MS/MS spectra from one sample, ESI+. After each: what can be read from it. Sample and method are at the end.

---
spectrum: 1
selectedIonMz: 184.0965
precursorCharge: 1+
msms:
  95.085: 59  # C7H11+ (C2H3NO3 lost)
  96.044: 19
  110.096: 28
  120.081: 17
  138.055: 14
  138.091: 483  # C8H12NO+ (CH2O2 lost)
  156.101: 16
  166.049: 47
  166.086: 1000  # C9H12NO2+ (H2O lost)
  184.096: 118  # C9H14NO3+ (precursor)
C9H14NO3+; most likely C9H13NO3 as [M+H]+. No structure assigned. RT 1.5 min.

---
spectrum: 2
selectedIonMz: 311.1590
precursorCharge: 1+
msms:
  96.044: 804  # C5H6NO+
  97.065: 42  # C6H9O+
  102.055: 155  # C4H8NO2+
  112.076: 45  # C6H10NO+
  120.065: 220  # C4H10NO3+
  128.070: 29
  158.081: 36  # C7H12NO3+
  221.103: 56
  267.133: 41  # C13H19N2O4+ (C2H4O lost)
  311.159: 1000  # C15H23N2O5+ (precursor)
Formula C15H22N2O5 ([M+H]+), rings plus double bonds: 6. No structure assigned. RT 1.5 min.

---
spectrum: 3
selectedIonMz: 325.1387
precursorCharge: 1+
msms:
  88.039: 137  # C3H6NO2+
  96.044: 956  # C5H6NO+
  97.065: 33
  115.086: 32
  116.034: 51  # C4H6NO3+
  134.045: 170  # C4H8NO4+
  139.039: 35
  158.081: 55  # C7H12NO3+
  163.039: 663  # C9H7O3+
  325.138: 1000  # C15H21N2O6+ (precursor)
Ion formula C15H21N2O6+; adduct and structure open. Likely class: Carboxylic acids and derivatives. RT 1.3 min.

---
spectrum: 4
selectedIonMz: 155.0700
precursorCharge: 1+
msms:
  79.054: 67  # C6H7+ (C2H4O3 lost)
  81.070: 389  # C6H9+ (C2H2O3 lost)
  95.049: 62  # C6H7O+ (C2H4O2 lost)
  109.065: 888  # C7H9O+ (CH2O2 lost)
  111.044: 69  # C6H7O2+ (C2H4O lost)
  123.044: 85  # C7H7O2+ (CH4O lost)
  127.075: 420  # C7H11O2+ (CO lost)
  137.023: 96
  137.060: 1000  # C8H9O2+ (H2O lost)
  155.070: 135  # C8H11O3+ (precursor)
Ion formula C8H11O3+; adduct and structure open. RT 1.1 min.

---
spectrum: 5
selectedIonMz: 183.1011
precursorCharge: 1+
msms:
  93.070: 465  # C7H9+ (C3H6O3 lost)
  99.044: 1000  # C5H7O2+ (C5H8O lost)
  123.080: 558  # C8H11O+ (C2H4O2 lost)
  125.059: 875  # C7H9O2+ (C3H6O lost)
  137.060: 516  # C8H9O2+ (C2H6O lost)
  137.096: 562  # C9H13O+ (CH2O2 lost)
  165.054: 452
  165.091: 675  # C10H13O2+ (H2O lost)
  165.102: 418
  183.101: 438  # C10H15O3+ (precursor)
Ion formula C10H15O3+; adduct and structure open. RT 1.4 min.

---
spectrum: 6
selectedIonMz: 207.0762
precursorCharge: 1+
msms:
  81.033: 28
  105.070: 16
  123.080: 18
  133.076: 259  # C8H9N2+ (C2H2O3 lost)
  147.116: 16
  149.096: 24
  161.071: 911  # C9H9N2O+ (CH2O2 lost)
  179.081: 75  # C9H11N2O2+ (CO lost)
  189.127: 24
  207.076: 1000  # C10H11N2O3+ (precursor)
Ion formula C10H11N2O3+; adduct and structure open. RT 1.5 min.

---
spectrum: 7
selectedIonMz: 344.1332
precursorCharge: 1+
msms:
  84.044: 66
  85.028: 112  # C4H5O2+
  86.096: 155
  102.055: 77
  119.049: 43  # C8H7O+
  120.065: 183
  147.044: 1000  # C9H7O2+
  165.054: 450  # C9H9O3+
  197.128: 102
  326.170: 49
Ion formula C15H22NO8+; adduct and structure open. Likely class: Organooxygen compounds. RT 1.6 min.

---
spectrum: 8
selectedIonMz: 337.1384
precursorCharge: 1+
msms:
  144.081: 220  # C10H10N+
  146.060: 584  # C9H8NO+
  156.081: 295  # C11H10N+
  158.081: 571  # C7H12NO3+
  188.055: 246  # C7H10NO5+
  188.070: 1000  # C11H10NO2+
  208.060: 229  # C10H10NO4+
  229.097: 711  # C13H13N2O2+
  302.101: 567  # C16H16NO5+ (H2O + NH3 lost)
  319.126: 256
Ion formula C16H21N2O6+; adduct and structure open. RT 1.0 min.

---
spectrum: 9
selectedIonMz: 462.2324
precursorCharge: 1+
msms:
  135.080: 135  # C9H11O+
  161.096: 105  # C11H13O+
  175.075: 173  # C11H11O2+
  187.111: 139  # C13H15O+
  201.127: 130  # C14H17O+
  203.106: 175  # C13H15O2+
  217.122: 117  # C14H17O2+
  229.122: 136  # C15H17O2+
  247.132: 411  # C15H19O3+
  265.143: 1000  # C15H21O4+
C21H36NO10+; most likely C21H32O10 as [M+NH4]+. No structure assigned. Likely class: Prenol lipids. RT 1.5 min.
Possible structures for C21H32O10 [M+NH4]+ (probability): dihydrophaseic acid 4-O-glucoside, CC(C=CC1(O)C2(C)COC1(C)CC(OC1OC(CO)C(O)C(O)C1O)C2)=CC(=O)O (27%); CC1C2(OC3OC(CO)C(O)C(O)C3O)CC34CC(=O)OC3(CC(O)C4C)C1(C)CO2 (5%); none of these (68%)

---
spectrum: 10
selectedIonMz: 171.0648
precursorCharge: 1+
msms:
  79.054: 71  # C6H7+ (C2H4O4 lost)
  81.070: 80  # C6H9+ (C2H2O4 lost)
  86.096: 82
  97.065: 169  # C6H9O+ (C2H2O3 lost)
  107.049: 91  # C7H7O+ (CH2O2 + H2O lost)
  111.044: 78  # C6H7O2+ (C2H4O2 lost)
  125.060: 1000  # C7H9O2+ (CH2O2 lost)
  126.091: 84
  153.054: 398  # C8H9O3+ (H2O lost)
  171.065: 99  # C8H11O4+ (precursor)
C8H11O4+; most likely C8H10O4 as [M+H]+. No structure assigned. RT 1.1 min.

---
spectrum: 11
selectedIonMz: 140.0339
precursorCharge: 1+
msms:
  94.029: 7
  94.065: 16
  98.060: 7
  112.039: 571  # C5H6NO2+ (CO lost)
  112.075: 24
  122.060: 27
  140.034: 1000  # C6H6NO3+ (precursor)
Ion formula C6H6NO3+; adduct and structure open. RT 1.4 min.

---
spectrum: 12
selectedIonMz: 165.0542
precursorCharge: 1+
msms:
  91.054: 64  # C7H7+ (C2H2O3 lost)
  119.049: 238  # C8H7O+ (CH2O2 lost)
  123.044: 56  # C7H7O2+ (C2H2O lost)
  137.060: 19
  147.044: 1000  # C9H7O2+ (H2O lost)
  147.091: 12
  165.054: 327  # C9H9O3+ (precursor)
Ion formula C9H9O3+; adduct and structure open. Likely class: Cinnamic acids and derivatives. RT 1.3 min.

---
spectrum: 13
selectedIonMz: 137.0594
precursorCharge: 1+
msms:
  79.054: 173  # C6H7+ (C2H2O2 lost)
  81.070: 652  # C6H9+ (C2O2 lost)
  91.054: 57  # C7H7+ (CH2O2 lost)
  95.013: 23
  95.049: 41  # C6H7O+ (C2H2O lost)
  109.065: 1000  # C7H9O+ (CO lost)
  110.060: 46
  119.049: 24
  127.075: 144
  137.059: 361  # C8H9O2+ (precursor)
Ion formula C8H9O2+; adduct and structure open. RT 1.1 min.

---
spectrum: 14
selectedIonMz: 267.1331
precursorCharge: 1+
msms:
  84.081: 11
  86.096: 13
  96.044: 218  # C5H6NO+
  114.091: 67  # C6H12NO+
  136.039: 50  # C7H6NO2+
  153.066: 11
  154.049: 19
  165.066: 16
  221.128: 705  # C12H17N2O2+ (CH2O2 lost)
  267.133: 1000  # C13H19N2O4+ (precursor)
C13H19N2O4+; most likely C13H18N2O4 as [M+H]+. No structure assigned. Likely class: Carboxylic acids and derivatives. RT 1.6 min.
Possible structures for C13H18N2O4 [M+H]+ (probability): 4-methyl-2-[(2-pyridin-3-yloxyacetyl)amino]pentanoic acid, CC(C)CC(NC(=O)COc1cccnc1)C(=O)O (24%); none of these (76%)

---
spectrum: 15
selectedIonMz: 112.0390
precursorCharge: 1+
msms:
  82.065: 5
  84.044: 223  # C4H6NO+ (CO lost)
  84.081: 29
  94.029: 12  # C5H4NO+ (H2O lost)
  94.065: 9
  112.039: 1000  # C5H6NO2+ (precursor)
C5H6NO2+; most likely C5H5NO2 as [M+H]+. No structure assigned. RT 1.4 min.
Possible structures for C5H5NO2 [M+H]+ (probability): 2,3-Dihydroxypyridine, Oc1cccnc1O (8%); 2,5-Dihydroxypyridine, Oc1ccc(O)nc1 (8%); 3,4-dihydroxypyridine, Oc1ccncc1O (6%); 5-imino-4-methylfuran-2-one, CC1=CC(=O)OC1=N (5%); none of these (73%)

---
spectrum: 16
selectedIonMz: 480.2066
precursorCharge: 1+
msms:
  83.049: 72  # C5H7O+
  85.028: 1000  # C4H5O2+
  111.044: 57  # C6H7O2+
  127.039: 52  # C6H7O3+
  129.054: 433  # C6H9O3+
  137.060: 258  # C8H9O2+
  147.065: 99  # C6H11O4+
  164.092: 54
  179.070: 97  # C10H11O3+
  247.096: 77  # C14H15O4+
Formula C20H30O12, ion [M+NH4]+. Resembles Verbasoside (CC1OC(OC2C(O)C(CO)OC(OCCc3ccc(O)c(O)c3)C2O)C(O)C(O)C1O) but not peak for peak; possibly an isomer. Belongs to Organic oxygen compounds > Organooxygen compounds. RT 1.2 min.

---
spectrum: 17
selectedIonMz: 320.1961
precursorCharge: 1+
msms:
  84.081: 223  # C5H10N+
  86.096: 152  # C5H12N+
  112.075: 106  # C6H10NO+
  113.107: 80  # C6H13N2+
  141.102: 323  # C7H13N2O+
  152.143: 89  # C10H18N+
  188.070: 84  # C11H10NO2+
  197.164: 332  # C11H21N2O+
  225.159: 868  # C12H21N2O2+ (C5H5NO lost)
  320.196: 1000  # C17H26N3O3+ (precursor)
Ion formula C17H26N3O3+; adduct and structure open. RT 1.5 min.

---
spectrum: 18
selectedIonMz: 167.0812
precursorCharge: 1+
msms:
  84.960: 23
  93.070: 14
  108.068: 20
  109.065: 16
  121.076: 386  # C7H9N2+ (CH2O2 lost)
  122.084: 86  # C7H10N2+•
  123.091: 19
  149.023: 76
  149.071: 475  # C8H9N2O+ (H2O lost)
  167.081: 1000  # C8H11N2O2+ (precursor)
C8H11N2O2+; most likely C8H10N2O2 as [M+H]+. No structure assigned. RT 1.3 min.

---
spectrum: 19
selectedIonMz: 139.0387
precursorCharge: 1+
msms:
  93.033: 15
  93.070: 18
  95.049: 12
  96.081: 59
  97.065: 14
  111.044: 109  # C6H7O2+ (CO lost)
  111.092: 17
  121.028: 1000  # C7H5O2+ (H2O lost)
  121.076: 27
  139.039: 152  # C7H7O3+ (precursor)
Ion formula C7H7O3+; adduct and structure open. RT 1.1 min.

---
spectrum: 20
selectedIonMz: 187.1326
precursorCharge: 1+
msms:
  79.054: 121  # C6H7+
  81.070: 1000  # C6H9+
  83.049: 91  # C5H7O+
  107.085: 152  # C8H11+ (C2H8O3 lost)
  109.101: 255  # C8H13+ (C2H6O3 lost)
  111.117: 111  # C8H15+ (C2H4O3 lost)
  123.117: 309  # C9H15+ (CH2O2 + H2O lost)
  139.112: 131  # C9H15O+ (CH4O2 lost)
  151.112: 183  # C10H15O+ (2 H2O lost)
  169.122: 112  # C10H17O2+ (H2O lost)
Ion formula C10H19O3+; adduct and structure open. RT 1.6 min.

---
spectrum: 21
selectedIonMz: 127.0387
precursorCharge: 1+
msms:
  79.054: 21
  81.034: 151  # C5H5O+ (CH2O2 lost)
  81.070: 96
  85.065: 47
  99.044: 35  # C5H7O2+ (CO lost)
  99.055: 26
  109.028: 359  # C6H5O2+ (H2O lost)
  109.065: 28
  110.024: 38
  127.039: 1000  # C6H7O3+ (precursor)
Ion formula C6H7O3+; adduct and structure open. RT 1.3 min.

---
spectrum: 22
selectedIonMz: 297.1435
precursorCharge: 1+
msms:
  88.039: 36
  96.044: 925  # C5H6NO+
  97.065: 23
  102.055: 66  # C4H8NO2+
  106.050: 149  # C3H8NO3+
  120.065: 62  # C4H10NO3+
  139.039: 45  # C7H7O3+
  233.008: 30
  233.044: 24
  297.144: 1000  # C14H21N2O5+ (precursor)
Best ion formula, uncertain: C14H21N2O5+. RT 1.3 min.

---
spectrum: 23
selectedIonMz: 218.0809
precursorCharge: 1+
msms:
  158.060: 14
  172.075: 205  # C11H10NO+ (CH2O2 lost)
  176.070: 18
  200.070: 1000  # C12H10NO2+ (H2O lost)
  200.127: 36
  218.081: 343  # C12H12NO3+ (precursor)
C12H12NO3+; most likely C12H11NO3 as [M+H]+. No structure assigned. RT 1.3 min.

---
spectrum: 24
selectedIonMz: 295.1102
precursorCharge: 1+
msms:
  91.054: 78  # C7H7+
  120.080: 26
  130.065: 43  # C9H8N+
  150.077: 69
  175.086: 114  # C10H11N2O+
  186.091: 62  # C12H12NO+
  203.082: 27
  203.117: 109  # C12H15N2O+ (C2H4O2S lost)
  231.112: 1000  # C13H15N2O2+ (CH4OS lost)
  295.108: 34  # C14H19N2O3S+ (precursor)
C14H19N2O3S+; most likely C14H18N2O3S as [M+H]+. No structure assigned. Likely class: Carboxylic acids and derivatives. RT 1.5 min.

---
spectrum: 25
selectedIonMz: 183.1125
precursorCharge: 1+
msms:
  113.963: 33
  123.091: 69  # C7H11N2+ (C2H4O2 lost)
  135.091: 88  # C8H11N2+ (CH4O2 lost)
  137.060: 97  # C8H9O2+ (CH6N2 lost)
  137.107: 40  # C8H13N2+ (CH2O2 lost)
  139.086: 37  # C7H11N2O+ (C2H4O lost)
  153.102: 119  # C8H13N2O+ (CH2O lost)
  165.055: 35
  165.102: 619  # C9H13N2O+ (H2O lost)
  183.112: 1000  # C9H15N2O2+ (precursor)
C9H15N2O2+; most likely C9H14N2O2 as [M+H]+. No structure assigned. RT 1.2 min.

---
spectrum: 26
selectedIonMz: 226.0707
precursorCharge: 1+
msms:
  85.028: 59
  106.065: 215  # C7H8N+
  134.060: 429  # C8H8NO+ (C2H4O4 lost)
  152.070: 248  # C8H10NO2+ (C2H2O3 lost)
  162.055: 53
  168.077: 53
  169.080: 145
  180.065: 1000  # C9H10NO3+ (CH2O2 lost)
  198.076: 115  # C9H12NO4+ (CO lost)
  208.097: 49
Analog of 3-[5-acetyl-4-(carboxymethyl)-1H-pyrrol-3-yl]propanoic acid (CC(=O)c1[nH]cc(CCC(=O)O)c1CC(=O)O); mass difference -14.0157, -CH2. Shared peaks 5, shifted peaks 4. So [M+H]+ of C10H11NO5. The scaffold is a hypothesis. RT 1.5 min.

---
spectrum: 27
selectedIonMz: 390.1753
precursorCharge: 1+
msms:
  85.028: 77  # C4H5O2+
  105.070: 175  # C8H9+
  107.049: 108
  133.065: 379  # C9H9O+
  139.039: 60
  161.059: 1000  # C10H9O2+
  175.075: 130
  193.086: 423  # C11H13O3+
  211.096: 105  # C11H15O4+
  222.112: 80
C17H24O9, [M+NH4]+: Syringin or an isomer (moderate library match). COc1cc(C=CCO)cc(OC)c1OC1OC(CO)C(O)C(O)C1O. (Organic oxygen compounds / Organooxygen compounds). RT 1.6 min.

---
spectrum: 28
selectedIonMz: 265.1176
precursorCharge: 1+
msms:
  112.075: 214  # C6H10NO+
  118.065: 38
  146.060: 61  # C9H8NO+
  147.067: 60
  148.075: 109  # C9H10NO+
  158.081: 367  # C7H12NO3+
  192.065: 1000  # C10H10NO3+ (C3H7NO lost)
  194.081: 203  # C10H12NO3+ (C3H5NO lost)
  237.123: 36
  265.117: 159  # C13H17N2O4+ (precursor)
Ion formula C13H17N2O4+; adduct and structure open. RT 1.2 min.

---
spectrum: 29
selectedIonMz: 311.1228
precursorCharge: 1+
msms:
  112.075: 407  # C6H10NO+
  130.086: 62  # C6H12NO2+
  136.039: 135  # C7H6NO2+
  158.081: 1000  # C7H12NO3+
  202.049: 273  # C11H8NO3+
  220.060: 320  # C11H10NO4+ (C3H9NO2 lost)
  248.055: 373  # C12H10NO5+ (C2H9NO lost)
  275.102: 63  # C14H15N2O4+ (2 H2O lost)
  293.112: 177  # C14H17N2O5+ (H2O lost)
  311.123: 137  # C14H19N2O6+ (precursor)
C14H19N2O6+; most likely C14H18N2O6 as [M+H]+. No structure assigned. RT 1.7 min.

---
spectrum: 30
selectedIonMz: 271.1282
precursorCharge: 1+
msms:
  112.076: 891  # C6H10NO+
  152.070: 366  # C8H10NO2+
  158.081: 596  # C7H12NO3+
  180.065: 1000  # C9H10NO3+ (C3H9NO2 lost)
  189.054: 74  # C11H9O3+ (CH10N2O2 lost)
  212.147: 82
  225.123: 164  # C11H17N2O3+ (CH2O2 lost)
  226.071: 90  # C10H12NO5+ (C2H7N lost)
  253.118: 34
  271.128: 96  # C12H19N2O5+ (precursor)
C12H19N2O5+; most likely C12H18N2O5 as [M+H]+. No structure assigned. Likely class: Carboxylic acids and derivatives. RT 1.0 min.
Possible structures for C12H18N2O5 [M+H]+ (probability): C#CCC(NC(=O)CCC(NCC)C(=O)O)C(=O)O (in silico) (13%); C#CCC(NC(=O)CCC(C(=O)O)N(C)C)C(=O)O (in silico) (5%); none of these (82%)

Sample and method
Acquired on: Q Exactive
Run type: standard
Extract: methanol-water (1:1)
Method: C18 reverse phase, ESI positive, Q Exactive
Material: tea stain extract
Data set: phase2 1000 teeth
